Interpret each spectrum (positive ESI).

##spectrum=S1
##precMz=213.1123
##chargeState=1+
211.0981(31) 210.0912(7) 199.0998(5) [C11H11N4+ (loss of CH2)] 197.0934(12) 196.0875(100) [C12H10N3+ (loss of NH3)]
195.0786(7) 194.0739(10) 186.1019(7) [C11H12N3+ (loss of HCN)] 184.0884(14) [C11H10N3+ (loss of CH3N)] 180.0683(5)
179.0639(8) 170.0756(6) 169.0766(42) [C11H9N2+ (loss of CH4N2)] 159.0928(6) [C10H11N2+ (loss of C2H2N2)] 157.0746(6) [C10H9N2+ (loss of C2H4N2)]
145.0771(7) [C9H9N2+ (loss of C3H4N2)] 132.0692(15) 119.0582(6)
Likely formula C12H12N4 ([M+H]+, ion C12H13N4+). It comes off at 28 s.
Structure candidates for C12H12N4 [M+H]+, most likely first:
- 0.07 NC1=CC=C2C(N)=CC=C3C(N)=CC=C1N23
- 0.04 NC1=CC2=CC(N)=CC3=CC(N)=CC(=C1)N23
- 0.89 none of these

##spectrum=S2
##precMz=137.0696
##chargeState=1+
119.0579(21) 109.0766(100) [C6H9N2+ (loss of CO)] 108.0844(17) 108.0693(19) 100.9903(5)
93.0473(22) 92.1269(9) 92.0490(49) [C6H6N+ (loss of CH3NO)] 61.9374(6)
The ion is C7H9N2O+. It comes off at 50 s.

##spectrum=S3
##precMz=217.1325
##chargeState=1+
217.1347(100) [C13H17N2O+ (precursor)] 201.1057(4) 199.1625(5) 199.1262(9) 173.1100(8)
171.0886(7) 169.0756(12) [C11H9N2+ (loss of C2H8O)] 158.0848(4) 157.0749(6) [C10H9N2+ (loss of C3H8O)] 156.0669(6)
145.0772(18) [C9H9N2+ (loss of C4H8O)] 143.9589(4) 133.0731(10) 132.0687(66) 131.0619(19) [C8H7N2+ (loss of C5H10O)]
119.0573(7) 78.8912(5) 57.9061(4)
Likely formula C13H16N2O ([M+H]+, ion C13H17N2O+). It comes off at 89 s.

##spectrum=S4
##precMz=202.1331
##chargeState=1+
202.1357(100) [C12H16N3+ (precursor)] 187.1121(4) 186.1077(2) 185.1092(2) [C12H13N2+ (loss of NH3)] 174.1045(1)
173.0950(3) 172.0859(2) 161.0948(3) 160.0882(15) [C9H10N3+ (loss of C3H6)] 159.0791(2)
148.0833(6) 147.0796(51) 146.0718(27) [C8H8N3+ (loss of C4H8)] 134.0717(1) 119.0600(1)
105.0438(1)
Likely formula C12H15N3 ([M+H]+, ion C12H16N3+). It comes off at 157 s.
Structure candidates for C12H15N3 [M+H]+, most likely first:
- 0.24 7,8,9,10-tetrahydro-6H-azepino[1,2-a]benzimidazol-4-amine, Nc1cccc2c1nc1n2CCCCC1
- 0.22 7,8,9,10-tetrahydro-6H-azepino[1,2-a]benzimidazol-3-amine, Nc1ccc2c(c1)nc1n2CCCCC1
- 0.03 Nc1ccc2nc3n(c2c1)CCCCC3 (in silico)
- 0.51 none of these

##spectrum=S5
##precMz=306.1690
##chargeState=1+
306.1725(37) [C18H20N5+ (precursor)] 290.1506(18) 289.1462(100) [C18H17N4+ (loss of NH3)] 274.1266(11) 264.1313(7)
263.1317(21) [C16H15N4+ (loss of C2H5N)] 261.1158(14) [C16H13N4+ (loss of C2H7N)] 251.1268(17) [C15H15N4+ (loss of C3H5N)] 248.1089(21) 236.1111(9)
235.0984(12) [C14H11N4+ (loss of C4H9N)] 234.0969(6) 211.1001(22) [C12H11N4+ (loss of C6H9N)] 209.0972(6) 173.1088(14) [C11H13N2+ (loss of C7H7N3)]
171.0928(8) [C11H11N2+ (loss of C7H9N3)] 145.0756(7) [C9H9N2+ (loss of C9H11N3)] 132.0659(7)
Likely formula C18H19N5 ([M+H]+, ion C18H20N5+). It comes off at 165 s.

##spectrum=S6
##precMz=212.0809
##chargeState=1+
212.0840(100) [C12H10N3O+ (precursor)] 210.0894(8) 195.0740(4) 195.0618(3) 194.0722(10) [C12H8N3+ (loss of H2O)]
186.0731(2) 185.0735(16) 184.0885(37) [C11H10N3+ (loss of CO)] 183.0817(12) 170.0720(5) [C10H8N3+ (loss of C2H2O)]
169.0762(4) [C11H9N2+ (loss of HNCO)] 168.0683(9) 167.0615(16) [C11H7N2+ (loss of CH3NO)] 157.0770(14) [C10H9N2+ (loss of C2HNO)] 156.0685(3)
145.0724(2) 140.0499(3) [C10H6N+ (loss of C2H4N2O)] 129.0507(3)
Likely formula C12H9N3O ([M+H]+, ion C12H10N3O+). It comes off at 189 s.

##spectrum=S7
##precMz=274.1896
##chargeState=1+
274.1920(33) [C16H24N3O+ (precursor)] 258.1707(19) 257.1656(100) [C16H21N2O+ (loss of NH3)] 256.1813(8) [C16H22N3+ (loss of H2O)] 255.1606(4)
229.1707(45) [C15H21N2+ (loss of CH3NO)] 219.0792(4) 215.1553(5) [C14H19N2+ (loss of C2H5NO)] 201.1401(6) [C13H17N2+ (loss of C3H7NO)] 187.1218(4) [C12H15N2+ (loss of C4H9NO)]
172.1001(5) 159.0926(6) [C10H11N2+ (loss of C6H13NO)] 158.0874(4) 145.0777(22) [C9H9N2+ (loss of C7H15NO)] 133.0722(10)
132.0674(26) 131.0603(10) [C8H7N2+ (loss of C8H17NO)] 121.8708(4)
Ion formula probably C16H24N3O+. It comes off at 195 s.
Structure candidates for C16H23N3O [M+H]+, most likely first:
- 0.16 NC(=O)CCCCCCCCc1nc2ccccc2[nH]1 (in silico)
- 0.84 none of these

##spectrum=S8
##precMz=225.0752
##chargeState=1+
209.0513(6) 208.0534(11) 201.0136(9) 200.0730(6) 199.1123(6)
199.0746(20) 198.0666(97) [C11H8N3O+ (loss of HCN)] 196.0822(6) 181.0863(6) 181.0571(12)
180.0565(100) [C11H6N3+ (loss of CH3NO)] 161.8297(6) 155.0519(10) 154.0504(27) 153.0454(89)
131.0377(8) 130.0378(6) 102.0324(6) [C7H4N+ (loss of C5H5N3O)]
Likely formula C12H8N4O ([M+H]+, ion C12H9N4O+). It comes off at 232 s.

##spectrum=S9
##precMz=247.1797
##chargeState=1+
247.1826(21) [C15H23N2O+ (precursor)] 230.1764(20) 229.1706(100) [C15H21N2+ (loss of H2O)] 192.1116(7) 187.1125(4) [C13H15O+ (loss of C2H8N2)]
173.1089(5) [C11H13N2+ (loss of C4H10O)] 172.1017(9) 171.0802(4) 160.0965(4) 159.0969(5)
157.0664(5) 145.0761(20) [C9H9N2+ (loss of C6H14O)] 134.0730(5) 133.0733(18) 132.0679(65)
132.0476(4) 131.0593(32) [C8H7N2+ (loss of C7H16O)] 67.0031(4)
Likely formula C15H22N2O ([M+H]+, ion C15H23N2O+). Likely class: Benzimidazoles. It comes off at 240 s.

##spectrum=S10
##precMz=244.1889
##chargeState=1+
226.1797(41) [C13H24NO2+ (loss of H2O)] 198.1878(35) 181.1798(24) 181.1579(21) [C12H21O+ (loss of CH5NO2)] 180.1757(100) [C12H22N+ (loss of CH2O2 + H2O)]
173.1322(26) [C13H17+ (loss of H9NO3)] 163.1498(60) [C12H19+ (loss of CH7NO3)] 156.1745(22) [C10H22N+ (loss of C3H4O3)] 139.1110(21) [C9H15O+ (loss of C4H11NO2)] 138.1317(33)
125.0952(32) [C8H13O+ (loss of C5H13NO2)] 123.1198(18) 121.1008(54) [C9H13+ (loss of C4H13NO3)] 111.0767(20) 107.0836(31) [C8H11+ (loss of C5H15NO3)]
97.0993(35) [C7H13+ (loss of C6H13NO3)] 95.0849(27) [C7H11+ (loss of C6H15NO3)] 93.0667(26)
The ion is C13H26NO3+. It comes off at 301 s.

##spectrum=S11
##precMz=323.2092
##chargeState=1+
323.2138(100) [C21H27N2O+ (precursor)] 321.1122(2) 308.1871(3) 307.1808(4) [C20H23N2O+ (loss of CH4)] 297.8155(2)
293.1701(9) 281.1646(2) [C18H21N2O+ (loss of C3H6)] 268.1526(6) 267.1498(17) [C17H19N2O+ (loss of C4H8)] 266.1398(3)
252.1248(3) 251.1177(5) [C16H15N2O+ (loss of C5H12)] 239.1184(2) [C15H15N2O+ (loss of C6H12)] 238.1083(4) 237.1000(2) [C15H13N2O+ (loss of C6H14)]
224.0938(2) 176.1685(2) 172.1744(2)
Likely formula C21H26N2O ([M+H]+, ion C21H27N2O+). It comes off at 317 s.
Structure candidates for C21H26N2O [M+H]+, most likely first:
- 0.48 4-(1H-benzimidazol-2-yl)-2,6-ditert-butylphenol, CC(C)(C)c1cc(-c2nc3ccccc3[nH]2)cc(C(C)(C)C)c1O
- 0.04 2-(1H-benzimidazol-2-yl)-4,6-ditert-butylphenol, CC(C)(C)c1cc(-c2nc3ccccc3[nH]2)c(O)c(C(C)(C)C)c1
- 0.48 none of these

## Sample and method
MS platform: impact
Study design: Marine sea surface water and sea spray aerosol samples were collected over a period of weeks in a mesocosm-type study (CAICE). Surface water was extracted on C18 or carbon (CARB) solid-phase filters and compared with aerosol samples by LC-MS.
Sample metadata: material: sea surface water; extract: carbon solid-phase filter; method: injection 20 uL
Dataset: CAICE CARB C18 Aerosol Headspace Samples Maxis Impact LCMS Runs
